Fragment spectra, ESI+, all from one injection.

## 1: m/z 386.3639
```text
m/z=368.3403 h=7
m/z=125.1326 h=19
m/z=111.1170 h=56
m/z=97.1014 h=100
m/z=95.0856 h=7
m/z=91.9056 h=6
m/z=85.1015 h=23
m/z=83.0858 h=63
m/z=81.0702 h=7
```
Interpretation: The ion is C23H48NO3+. Retention time: 486 s.
Peak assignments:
- 81.0702: C6H9+
- 83.0858: C6H11+
- 85.1015: C6H13+
- 95.0856: C7H11+
- 97.1014: C7H13+
- 111.1170: C8H15+
- 125.1326: C9H17+

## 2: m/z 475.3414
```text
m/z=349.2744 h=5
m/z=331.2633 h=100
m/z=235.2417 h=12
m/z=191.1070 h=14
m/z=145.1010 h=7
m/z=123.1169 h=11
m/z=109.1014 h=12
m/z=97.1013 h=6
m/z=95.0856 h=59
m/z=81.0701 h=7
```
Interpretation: The ion is C29H47O5+. Retention time: 449 s.
Peak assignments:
- 81.0701: C6H9+
- 95.0856: C7H11+
- 97.1013: C7H13+
- 109.1014: C8H13+
- 123.1169: C9H15+
- 145.1010: C11H13+
- 191.1070: C12H15O2+
- 235.2417: C17H31+
- 331.2633: C22H35O2+
- 349.2744: C22H37O3+

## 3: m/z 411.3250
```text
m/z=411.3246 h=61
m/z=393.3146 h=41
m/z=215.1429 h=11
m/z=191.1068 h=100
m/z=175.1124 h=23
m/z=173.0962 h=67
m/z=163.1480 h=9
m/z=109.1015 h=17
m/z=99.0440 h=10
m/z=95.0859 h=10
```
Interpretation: The ion is C28H43O2+. Likely class: Steroids and steroid derivatives. Retention time: 459 s.
Candidates, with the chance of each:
- C=C(CCC(C)C1CCC2C3=C(CCC21C)C1(C)CCC(O)CC1=CC3=O)C(C)C as [M+H]+ (in silico) 0.10
- Ergosterol peroxide, CC(C)C(C)C=CC(C)C1CCC2C1(C)CCC1C23C=CC2(CC(O)CCC12C)OO3 as [M+H-H2O]+ 0.04
- something else 0.86
Peak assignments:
- 95.0859: C7H11+
- 99.0440: C5H7O2+
- 109.1015: C8H13+
- 163.1480: C12H19+
- 173.0962: C12H13O+
- 175.1124: C12H15O+
- 191.1068: C12H15O2+
- 215.1429: C15H19O+
- 393.3146: C28H41O+
- 411.3246: precursor

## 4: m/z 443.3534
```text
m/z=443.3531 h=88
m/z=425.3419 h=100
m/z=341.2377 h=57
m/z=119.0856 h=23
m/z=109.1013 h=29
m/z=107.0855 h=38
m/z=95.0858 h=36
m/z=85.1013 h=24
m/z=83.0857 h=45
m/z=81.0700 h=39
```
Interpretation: The ion is C29H47O3+. Likely class: Steroids and steroid derivatives. Retention time: 463 s.
Peak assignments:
- 81.0700: C6H9+
- 83.0857: C6H11+
- 85.1013: C6H13+
- 95.0858: C7H11+
- 107.0855: C8H11+
- 109.1013: C8H13+
- 119.0856: C9H11+
- 425.3419: C29H45O2+
- 443.3531: precursor

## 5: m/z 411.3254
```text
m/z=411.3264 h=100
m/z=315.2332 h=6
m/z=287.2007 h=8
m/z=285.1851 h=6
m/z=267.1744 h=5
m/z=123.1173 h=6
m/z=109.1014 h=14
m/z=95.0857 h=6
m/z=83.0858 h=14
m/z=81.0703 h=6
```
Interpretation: Ion C28H43O2+, likely [M+H]+ of C28H42O2; structure open. Likely class: Steroids and steroid derivatives. Retention time: 479 s.
Candidates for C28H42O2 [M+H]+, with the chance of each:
- CC(C)C(C)C=CC(C)C1CCC2=C3C(=O)C=C4CC(O)CCC4(C)C3CCC21C 0.22
- CC(C)C(C)C=CC(C)C1CCC2C3=CC=C4CC(O)CCC4(C)C3C(=O)CC21C 0.03
- something else 0.75
Peak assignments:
- 81.0703: C6H9+
- 83.0858: C6H11+
- 95.0857: C7H11+
- 109.1014: C8H13+
- 123.1173: C9H15+
- 267.1744: C19H23O+
- 285.1851: C19H25O2+
- 287.2007: C19H27O2+
- 315.2332: C21H31O2+
- 411.3264: precursor

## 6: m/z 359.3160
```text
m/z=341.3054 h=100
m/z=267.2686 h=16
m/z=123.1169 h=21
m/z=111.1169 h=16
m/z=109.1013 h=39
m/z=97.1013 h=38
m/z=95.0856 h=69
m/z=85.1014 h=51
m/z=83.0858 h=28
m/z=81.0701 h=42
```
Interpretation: [M+H]+ of C21H42O4. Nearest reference: MG 18:0; the fit is partial. The spectrum gives chain length, not branching or attachment site. Class: monoacylglycerol. Retention time: 474 s.
Peak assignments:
- 81.0701: C6H9+
- 83.0858: C6H11+
- 85.1014: C6H13+
- 95.0856: C7H11+
- 97.1013: C7H13+
- 109.1013: C8H13+
- 111.1169: C8H15+
- 123.1169: C9H15+
- 267.2686: C18H35O+
- 341.3054: C21H41O3+

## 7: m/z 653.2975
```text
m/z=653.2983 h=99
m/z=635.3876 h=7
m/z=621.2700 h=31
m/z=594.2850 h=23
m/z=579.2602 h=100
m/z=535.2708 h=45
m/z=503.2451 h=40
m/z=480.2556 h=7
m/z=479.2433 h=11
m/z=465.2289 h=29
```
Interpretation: Ion C37H41N4O7+, likely [M+H]+ of C37H40N4O7; structure open. Likely class: Tetrapyrroles and derivatives. Retention time: 538 s.
Candidates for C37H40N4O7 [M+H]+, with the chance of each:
- C=Cc1c(C)c2cc3nc(c4c5nc(cc6[nH]c(cc1[nH]2)c(C)c6CC)C(C)=C5C(=O)OC4(OC)C(=O)OC)C(CCC(=O)OC)C3C 0.22
- C=Cc1c2[nH]c(c1C)C=C1N=C(C(=C(O)C(=O)OC)C3=NC(=CC4=NC(=C2)C(C)=C4CC)C(C)=C3C(=O)OC)C(CCC(=O)OC)C1C 0.22
- CCC1=C(C=O)c2cc3[nH]c(cc4nc(c5c6[nH]c(cc1n2)c(C)c6C(=O)C5(OC)C(=O)OC)C(CCC(=O)OC)C4C)c(C)c3CC (in silico) 0.03
- something else 0.53
Peak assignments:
- 480.2556: C32H34NO3+
- 579.2602: C34H35N4O5+
- 621.2700: C36H37N4O6+
- 653.2983: precursor

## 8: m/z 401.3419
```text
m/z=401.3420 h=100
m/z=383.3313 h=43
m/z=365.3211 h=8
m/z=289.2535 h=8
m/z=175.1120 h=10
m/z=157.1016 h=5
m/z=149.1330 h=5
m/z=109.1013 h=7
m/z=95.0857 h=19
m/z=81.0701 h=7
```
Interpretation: The ion is C27H45O2+. Likely class: Steroids and steroid derivatives. Retention time: 482 s.
Peak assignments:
- 81.0701: C6H9+
- 95.0857: C7H11+
- 109.1013: C8H13+
- 149.1330: C11H17+
- 157.1016: C12H13+
- 175.1120: C12H15O+
- 289.2535: C20H33O+
- 365.3211: C27H41+
- 383.3313: C27H43O+
- 401.3420: precursor

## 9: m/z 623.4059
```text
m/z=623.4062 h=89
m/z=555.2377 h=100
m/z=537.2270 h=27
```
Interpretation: No annotation. Retention time: 452 s.

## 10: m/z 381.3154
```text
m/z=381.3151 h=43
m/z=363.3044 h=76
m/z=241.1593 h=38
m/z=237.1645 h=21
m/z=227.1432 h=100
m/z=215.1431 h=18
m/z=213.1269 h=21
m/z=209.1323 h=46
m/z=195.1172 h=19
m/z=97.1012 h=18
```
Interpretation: The ion is C27H41O+. Retention time: 529 s.
Peak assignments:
- 97.1012: C7H13+
- 195.1172: C15H15+
- 209.1323: C16H17+
- 213.1269: C15H17O+
- 215.1431: C15H19O+
- 227.1432: C16H19O+
- 237.1645: C18H21+
- 241.1593: C17H21O+
- 363.3044: C27H39+
- 381.3151: precursor

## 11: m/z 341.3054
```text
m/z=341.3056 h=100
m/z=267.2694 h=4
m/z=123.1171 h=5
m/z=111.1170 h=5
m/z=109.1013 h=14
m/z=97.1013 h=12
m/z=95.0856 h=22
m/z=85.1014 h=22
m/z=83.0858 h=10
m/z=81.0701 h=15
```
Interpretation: The ion is C21H41O3+. Likely class: Glycerolipids. Co-elutes with scan 6, which gives this ion as a fragment: possibly formed in the source. Retention time: 474 s.
Peak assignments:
- 81.0701: C6H9+
- 83.0858: C6H11+
- 85.1014: C6H13+
- 95.0856: C7H11+
- 97.1013: C7H13+
- 109.1013: C8H13+
- 111.1170: C8H15+
- 123.1171: C9H15+
- 267.2694: C18H35O+
- 341.3056: precursor

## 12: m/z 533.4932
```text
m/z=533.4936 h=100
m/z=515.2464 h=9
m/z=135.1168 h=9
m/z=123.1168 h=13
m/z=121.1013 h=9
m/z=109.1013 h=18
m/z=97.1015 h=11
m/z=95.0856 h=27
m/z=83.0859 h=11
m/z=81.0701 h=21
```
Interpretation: Ion formula probably C35H65O3+. Retention time: 520 s.
Peak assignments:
- 81.0701: C6H9+
- 83.0859: C6H11+
- 95.0856: C7H11+
- 97.1015: C7H13+
- 109.1013: C8H13+
- 121.1013: C9H13+
- 123.1168: C9H15+
- 135.1168: C10H15+
- 533.4936: precursor

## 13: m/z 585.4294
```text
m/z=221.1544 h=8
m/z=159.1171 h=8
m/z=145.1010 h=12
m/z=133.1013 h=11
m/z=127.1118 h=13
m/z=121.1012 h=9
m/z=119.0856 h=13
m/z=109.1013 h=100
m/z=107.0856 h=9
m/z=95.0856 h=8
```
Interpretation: Formula C40H56O3, ion [M+H]+. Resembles Antheraxanthin (CC(C=CC=C(C)C=CC1=C(C)CC(O)CC1(C)C)=CC=CC=C(C)C=CC=C(C)C=CC12OC1(C)CC(O)CC2(C)C) but not peak for peak; possibly an isomer. Class: Lipids and lipid-like molecules > Prenol lipids. Retention time: 509 s.
Peak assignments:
- 95.0856: C7H11+
- 107.0856: C8H11+
- 109.1013: C8H13+
- 119.0856: C9H11+
- 121.1012: C9H13+
- 133.1013: C10H13+
- 145.1010: C11H13+
- 159.1171: C12H15+
- 221.1544: C14H21O2+

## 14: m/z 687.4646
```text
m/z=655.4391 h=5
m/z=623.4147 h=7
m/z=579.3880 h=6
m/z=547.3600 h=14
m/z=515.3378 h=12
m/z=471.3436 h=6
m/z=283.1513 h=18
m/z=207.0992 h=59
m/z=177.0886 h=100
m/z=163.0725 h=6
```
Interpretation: No annotation. Retention time: 469 s.

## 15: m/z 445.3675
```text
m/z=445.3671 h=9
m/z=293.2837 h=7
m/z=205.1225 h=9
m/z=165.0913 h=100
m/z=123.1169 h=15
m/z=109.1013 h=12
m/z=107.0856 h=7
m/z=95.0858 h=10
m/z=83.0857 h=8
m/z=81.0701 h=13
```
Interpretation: The ion is C29H49O3+. Likely class: Prenol lipids. Retention time: 471 s.
Peak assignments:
- 81.0701: C6H9+
- 83.0857: C6H11+
- 95.0858: C7H11+
- 107.0856: C8H11+
- 109.1013: C8H13+
- 123.1169: C9H15+
- 165.0913: C10H13O2+
- 205.1225: C13H17O2+
- 293.2837: C20H37O+
- 445.3671: precursor

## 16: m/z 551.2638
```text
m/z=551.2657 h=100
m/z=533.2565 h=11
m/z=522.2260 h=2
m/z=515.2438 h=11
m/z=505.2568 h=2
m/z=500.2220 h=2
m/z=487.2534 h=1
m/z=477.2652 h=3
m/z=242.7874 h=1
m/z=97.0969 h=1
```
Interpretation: Not annotated. Retention time: 455 s.

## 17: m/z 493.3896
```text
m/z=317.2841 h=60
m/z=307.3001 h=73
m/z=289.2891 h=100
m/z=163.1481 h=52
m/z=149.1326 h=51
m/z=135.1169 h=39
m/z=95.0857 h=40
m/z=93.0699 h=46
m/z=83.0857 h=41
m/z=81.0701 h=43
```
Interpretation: Ion formula probably C30H53O5+. Retention time: 507 s.
Peak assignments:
- 81.0701: C6H9+
- 83.0857: C6H11+
- 93.0699: C7H9+
- 95.0857: C7H11+
- 135.1169: C10H15+
- 149.1326: C11H17+
- 163.1481: C12H19+
- 289.2891: C21H37+
- 307.3001: C21H39O+
- 317.2841: C22H37O+

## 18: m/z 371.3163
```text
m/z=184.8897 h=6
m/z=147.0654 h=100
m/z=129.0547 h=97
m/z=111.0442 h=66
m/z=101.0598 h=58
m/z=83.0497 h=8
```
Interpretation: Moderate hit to Di(2-ethylhexyl) adipate, CCCCC(CC)COC(=O)CCCCC(=O)OCC(CC)CCCC; C22H42O4 as [M+H]+. The formula is firmer than the structure. Compound class: Lipids and lipid-like molecules / Fatty Acyls. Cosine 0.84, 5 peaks. Retention time: 541 s.
Peak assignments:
- 83.0497: C5H7O+
- 101.0598: C5H9O2+
- 111.0442: C6H7O2+
- 129.0547: C6H9O3+
- 147.0654: C6H11O4+

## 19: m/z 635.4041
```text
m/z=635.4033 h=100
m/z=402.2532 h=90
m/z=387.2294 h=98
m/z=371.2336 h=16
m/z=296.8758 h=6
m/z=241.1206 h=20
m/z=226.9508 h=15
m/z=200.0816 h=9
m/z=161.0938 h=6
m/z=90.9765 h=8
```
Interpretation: Not annotated. Retention time: 496 s.

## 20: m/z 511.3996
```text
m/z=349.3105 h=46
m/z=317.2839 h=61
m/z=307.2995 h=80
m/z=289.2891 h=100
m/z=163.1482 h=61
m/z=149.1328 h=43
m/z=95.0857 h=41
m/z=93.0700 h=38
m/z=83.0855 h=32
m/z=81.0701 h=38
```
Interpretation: Ion formula probably C30H55O6+. Retention time: 506 s.
Peak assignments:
- 81.0701: C6H9+
- 83.0855: C6H11+
- 93.0700: C7H9+
- 95.0857: C7H11+
- 149.1328: C11H17+
- 163.1482: C12H19+
- 289.2891: C21H37+
- 307.2995: C21H39O+
- 317.2839: C22H37O+
- 349.3105: C23H41O2+

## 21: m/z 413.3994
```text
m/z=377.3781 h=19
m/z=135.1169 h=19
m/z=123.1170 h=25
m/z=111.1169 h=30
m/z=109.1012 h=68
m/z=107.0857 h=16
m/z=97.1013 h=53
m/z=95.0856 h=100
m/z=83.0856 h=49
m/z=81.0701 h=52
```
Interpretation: Ion C26H53O3+, likely [M+H]+ of C26H52O3; structure open. Retention time: 512 s.
Peak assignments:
- 81.0701: C6H9+
- 83.0856: C6H11+
- 95.0856: C7H11+
- 97.1013: C7H13+
- 107.0857: C8H11+
- 109.1012: C8H13+
- 111.1169: C8H15+
- 123.1170: C9H15+
- 135.1169: C10H15+
- 377.3781: C26H49O+

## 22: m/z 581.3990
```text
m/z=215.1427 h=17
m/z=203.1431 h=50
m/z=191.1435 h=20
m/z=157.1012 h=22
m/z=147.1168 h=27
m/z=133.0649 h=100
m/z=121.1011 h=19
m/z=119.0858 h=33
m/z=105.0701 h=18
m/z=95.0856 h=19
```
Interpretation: Ion C40H53O3+, likely [M+H]+ of C40H52O3; structure open. Likely class: Prenol lipids. Retention time: 497 s.
Candidates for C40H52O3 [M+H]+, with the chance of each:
- Phoenicoxanthin, CC(C=CC=C(C)C=CC1=C(C)C(=O)CCC1(C)C)=CC=CC=C(C)C=CC=C(C)C=CC1=C(C)C(=O)C(O)CC1(C)C 0.15
- something else 0.85
Peak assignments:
- 95.0856: C7H11+
- 105.0701: C8H9+
- 119.0858: C9H11+
- 121.1011: C9H13+
- 133.0649: C9H9O+
- 147.1168: C11H15+
- 157.1012: C12H13+
- 191.1435: C13H19O+
- 203.1431: C14H19O+
- 215.1427: C15H19O+

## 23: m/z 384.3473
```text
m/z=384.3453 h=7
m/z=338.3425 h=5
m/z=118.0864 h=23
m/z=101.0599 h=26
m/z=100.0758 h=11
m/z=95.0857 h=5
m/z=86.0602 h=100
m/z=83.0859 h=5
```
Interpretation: Ion C23H46NO3+, likely [M+H]+ of C23H45NO3; structure open. Likely class: Carboxylic acids and derivatives. Retention time: 500 s.
Peak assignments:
- 83.0859: C6H11+
- 86.0602: C4H8NO+
- 95.0857: C7H11+
- 100.0758: C5H10NO+
- 101.0599: C5H9O2+
- 118.0864: C5H12NO2+
- 338.3425: C22H44NO+
- 384.3453: precursor

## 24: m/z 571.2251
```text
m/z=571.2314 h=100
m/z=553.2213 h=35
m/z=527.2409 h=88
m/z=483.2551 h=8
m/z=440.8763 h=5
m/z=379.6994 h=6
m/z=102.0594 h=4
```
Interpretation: No confident match or formula. Retention time: 464 s.

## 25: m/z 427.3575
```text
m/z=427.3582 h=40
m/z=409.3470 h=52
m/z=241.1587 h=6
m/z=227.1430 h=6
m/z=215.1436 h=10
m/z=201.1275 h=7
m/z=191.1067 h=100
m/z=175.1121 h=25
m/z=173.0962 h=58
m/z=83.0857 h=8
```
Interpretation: Ion C29H47O2+, likely [M+H]+ of C29H46O2; structure open. Likely class: Steroids and steroid derivatives. Retention time: 512 s.
Candidates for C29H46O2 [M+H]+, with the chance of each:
- CCC(CCC(C)C1CCC2C3=C(CCC21C)C1(C)CCC(O)CC1=CC3=O)C(C)C 0.31
- something else 0.69
Peak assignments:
- 83.0857: C6H11+
- 173.0962: C12H13O+
- 175.1121: C12H15O+
- 191.1067: C12H15O2+
- 201.1275: C14H17O+
- 215.1436: C15H19O+
- 227.1430: C16H19O+
- 241.1587: C17H21O+
- 409.3470: C29H45O+
- 427.3582: precursor

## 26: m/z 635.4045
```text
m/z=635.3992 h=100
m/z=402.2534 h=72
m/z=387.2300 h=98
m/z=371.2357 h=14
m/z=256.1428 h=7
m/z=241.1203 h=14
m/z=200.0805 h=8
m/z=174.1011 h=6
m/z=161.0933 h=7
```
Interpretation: Not annotated. Retention time: 478 s.

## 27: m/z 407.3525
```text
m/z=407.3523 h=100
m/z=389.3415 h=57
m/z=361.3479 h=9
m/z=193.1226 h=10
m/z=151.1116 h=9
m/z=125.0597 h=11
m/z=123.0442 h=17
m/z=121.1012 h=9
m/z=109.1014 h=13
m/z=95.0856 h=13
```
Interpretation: The ion is C26H47O3+. Retention time: 505 s.
Candidates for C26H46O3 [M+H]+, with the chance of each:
- 3-[(E)-docos-1-enyl]oxolane-2,5-dione, CCCCCCCCCCCCCCCCCCCCC=CC1CC(=O)OC1=O 0.23
- something else 0.77
Peak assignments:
- 95.0856: C7H11+
- 109.1014: C8H13+
- 121.1012: C9H13+
- 123.0442: C7H7O2+
- 125.0597: C7H9O2+
- 151.1116: C10H15O+
- 193.1226: C12H17O2+
- 361.3479: C25H45O+
- 389.3415: C26H45O2+
- 407.3523: precursor

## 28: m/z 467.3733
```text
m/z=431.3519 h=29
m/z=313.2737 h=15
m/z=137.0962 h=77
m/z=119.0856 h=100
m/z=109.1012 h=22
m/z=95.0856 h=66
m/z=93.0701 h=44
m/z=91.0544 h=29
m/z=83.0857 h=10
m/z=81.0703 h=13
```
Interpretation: Ion formula probably C28H51O5+. Retention time: 507 s.
Peak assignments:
- 81.0703: C6H9+
- 83.0857: C6H11+
- 91.0544: C7H7+
- 93.0701: C7H9+
- 95.0856: C7H11+
- 109.1012: C8H13+
- 119.0856: C9H11+
- 137.0962: C9H13O+
- 313.2737: C19H37O3+
- 431.3519: C28H47O3+

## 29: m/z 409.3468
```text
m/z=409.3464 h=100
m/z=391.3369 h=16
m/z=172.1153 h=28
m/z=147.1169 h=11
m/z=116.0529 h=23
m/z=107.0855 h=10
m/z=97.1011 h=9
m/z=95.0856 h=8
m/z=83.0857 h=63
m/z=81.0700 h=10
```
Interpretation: The ion is C29H45O+. This ion alone may not settle the call. Retention time: 508 s.
Peak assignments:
- 81.0700: C6H9+
- 83.0857: C6H11+
- 95.0856: C7H11+
- 97.1011: C7H13+
- 107.0855: C8H11+
- 147.1169: C11H15+
- 391.3369: C29H43+
- 409.3464: precursor

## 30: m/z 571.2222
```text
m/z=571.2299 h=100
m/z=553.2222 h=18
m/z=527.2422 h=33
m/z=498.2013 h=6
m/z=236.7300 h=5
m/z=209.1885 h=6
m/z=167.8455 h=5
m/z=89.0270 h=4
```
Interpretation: Unassigned. Retention time: 463 s.

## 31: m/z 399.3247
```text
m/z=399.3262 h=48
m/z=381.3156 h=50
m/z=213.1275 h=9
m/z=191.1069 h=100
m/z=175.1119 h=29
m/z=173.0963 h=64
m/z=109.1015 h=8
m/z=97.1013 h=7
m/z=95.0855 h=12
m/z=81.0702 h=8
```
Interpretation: Ion C27H43O2+, likely [M+H]+ of C27H42O2; structure open. Likely class: Steroids and steroid derivatives. Retention time: 457 s.
Candidates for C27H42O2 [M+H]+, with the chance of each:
- CC(C)CCCC(C)C1CCC2C3=C(CCC21C)C1(C)CCC(O)CC1=CC3=O 0.44
- CC1=C(C=CC2=CCCC3(C)C2CCC3C(C)CCCC(C)C)CC(O)CC1=O 0.06
- something else 0.50
Peak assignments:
- 81.0702: C6H9+
- 95.0855: C7H11+
- 97.1013: C7H13+
- 109.1015: C8H13+
- 173.0963: C12H13O+
- 175.1119: C12H15O+
- 191.1069: C12H15O2+
- 213.1275: C15H17O+
- 381.3156: C27H41O+
- 399.3262: precursor

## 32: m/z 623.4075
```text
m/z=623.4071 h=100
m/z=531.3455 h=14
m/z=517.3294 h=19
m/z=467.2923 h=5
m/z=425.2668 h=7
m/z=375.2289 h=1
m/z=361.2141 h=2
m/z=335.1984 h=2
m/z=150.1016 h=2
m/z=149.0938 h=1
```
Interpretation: Ion C40H56NaO4+, likely [M+Na]+ of C40H56O4; structure open. Likely class: Prenol lipids. Retention time: 482 s.
Candidates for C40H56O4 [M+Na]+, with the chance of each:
- violaxanthin, CC(C=CC=C(C)C=CC12OC1(C)CC(O)CC2(C)C)=CC=CC=C(C)C=CC=C(C)C=CC12OC1(C)CC(O)CC2(C)C 0.06
- capsorubin, CC(C=CC=C(C)C=CC(=O)C1(C)CC(O)CC1(C)C)=CC=CC=C(C)C=CC=C(C)C=CC(=O)C1(C)CC(O)CC1(C)C 0.05
- 9'-cis-neoxanthin, CC(C=C=C1C(C)(C)CC(O)CC1(C)O)=CC=CC(C)=CC=CC=C(C)C=CC=C(C)C=CC12OC1(C)CC(O)CC2(C)C 0.04
- something else 0.85
Peak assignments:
- 149.0938: C8H14NaO+
- 335.1984: C21H28NaO2+
- 361.2141: C23H30NaO2+
- 375.2289: C24H32NaO2+
- 425.2668: C25H38NaO4+
- 467.2923: C31H40NaO2+
- 517.3294: C32H46NaO4+
- 531.3455: C33H48NaO4+
- 623.4071: precursor

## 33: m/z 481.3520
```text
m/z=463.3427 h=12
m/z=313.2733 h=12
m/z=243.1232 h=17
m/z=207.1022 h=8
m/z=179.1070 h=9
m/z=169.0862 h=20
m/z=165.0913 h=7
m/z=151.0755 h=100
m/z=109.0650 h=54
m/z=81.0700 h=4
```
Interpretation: Precursor ion composition C28H49O6+; no structure assigned. Retention time: 500 s.
Peak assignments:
- 81.0700: C6H9+
- 109.0650: C7H9O+
- 151.0755: C9H11O2+
- 165.0913: C10H13O2+
- 169.0862: C9H13O3+
- 179.1070: C11H15O2+
- 207.1022: C12H15O3+
- 243.1232: C12H19O5+
- 313.2733: C19H37O3+
- 463.3427: C28H47O5+

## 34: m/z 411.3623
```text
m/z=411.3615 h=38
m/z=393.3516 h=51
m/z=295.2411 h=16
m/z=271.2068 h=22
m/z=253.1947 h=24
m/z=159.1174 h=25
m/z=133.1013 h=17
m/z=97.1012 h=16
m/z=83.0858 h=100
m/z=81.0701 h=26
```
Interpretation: The ion is C29H47O+. Likely class: Steroids and steroid derivatives. Retention time: 526 s.
Peak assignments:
- 81.0701: C6H9+
- 83.0858: C6H11+
- 97.1012: C7H13+
- 133.1013: C10H13+
- 159.1174: C12H15+
- 253.1947: C19H25+
- 271.2068: C19H27O+
- 393.3516: C29H45+
- 411.3615: precursor

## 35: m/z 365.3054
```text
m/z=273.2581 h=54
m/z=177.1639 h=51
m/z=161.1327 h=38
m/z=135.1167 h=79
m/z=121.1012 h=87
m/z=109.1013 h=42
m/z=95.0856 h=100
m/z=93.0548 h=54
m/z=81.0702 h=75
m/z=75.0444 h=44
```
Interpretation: The ion is C23H41O3+. Retention time: 471 s.
Peak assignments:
- 75.0444: C3H7O2+
- 81.0702: C6H9+
- 93.0548: C3H9O3+
- 95.0856: C7H11+
- 109.1013: C8H13+
- 121.1012: C9H13+
- 135.1167: C10H15+
- 161.1327: C12H17+
- 177.1639: C13H21+
- 273.2581: C20H33+

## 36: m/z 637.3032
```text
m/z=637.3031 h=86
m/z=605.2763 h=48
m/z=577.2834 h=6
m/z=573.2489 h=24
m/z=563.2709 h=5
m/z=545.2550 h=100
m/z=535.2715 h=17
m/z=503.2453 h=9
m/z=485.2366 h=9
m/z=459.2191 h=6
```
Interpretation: Ion C37H41N4O6+, likely [M+H]+ of C37H40N4O6; structure open. Likely class: Tetrapyrroles and derivatives. Retention time: 523 s.
Candidates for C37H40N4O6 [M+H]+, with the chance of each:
- C=Cc1c(C)c2cc3nc(c(CC(=O)OC)c4nc(cc5[nH]c(cc1[nH]2)c(C)c5CC)C(C)=C4C(=O)OC)C(=CCC(=O)OC)C3C 0.26
- C=Cc1c(C)c2cc3nc(c(CCC(=O)OC)c4nc(cc5[nH]c(cc1[nH]2)c(C)c5CC)C(C)=C4C(=O)OC)C(CCC(=O)O)=C3C 0.03
- something else 0.71
Peak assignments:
- 535.2715: C33H35N4O3+
- 545.2550: C34H33N4O3+
- 573.2489: C35H33N4O4+
- 605.2763: C36H37N4O5+
- 637.3031: precursor

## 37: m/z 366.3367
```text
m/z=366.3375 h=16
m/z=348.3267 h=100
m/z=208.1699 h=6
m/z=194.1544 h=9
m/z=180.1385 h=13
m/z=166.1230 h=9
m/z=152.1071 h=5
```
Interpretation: Ion C23H44NO2+, likely [M+H]+ of C23H43NO2; structure open. Retention time: 485 s.
Peak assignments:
- 152.1071: C9H14NO+
- 166.1230: C10H16NO+
- 180.1385: C11H18NO+
- 194.1544: C12H20NO+
- 208.1699: C13H22NO+
- 348.3267: C23H42NO+
- 366.3375: precursor

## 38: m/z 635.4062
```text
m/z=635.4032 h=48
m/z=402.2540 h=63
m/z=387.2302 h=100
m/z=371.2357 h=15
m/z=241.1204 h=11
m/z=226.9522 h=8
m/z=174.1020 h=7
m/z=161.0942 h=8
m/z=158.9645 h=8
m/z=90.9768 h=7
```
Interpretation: Unknown. Retention time: 493 s.

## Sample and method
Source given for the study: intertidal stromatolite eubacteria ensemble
Acquired on: Q Exactive
Preparation in this study: Stromatolite extracts and Combiflash C18 fractions analysed by LC-MS/MS on a Q Exactive.
Study design: Stromatolite samples from an intertidal pool were profiled by LC-MS/MS for natural products. Four subsamples (flags) were extracted, and one bulk extract was separated into C18 flash chromatography fractions.
Setting: intertidal pool
Title: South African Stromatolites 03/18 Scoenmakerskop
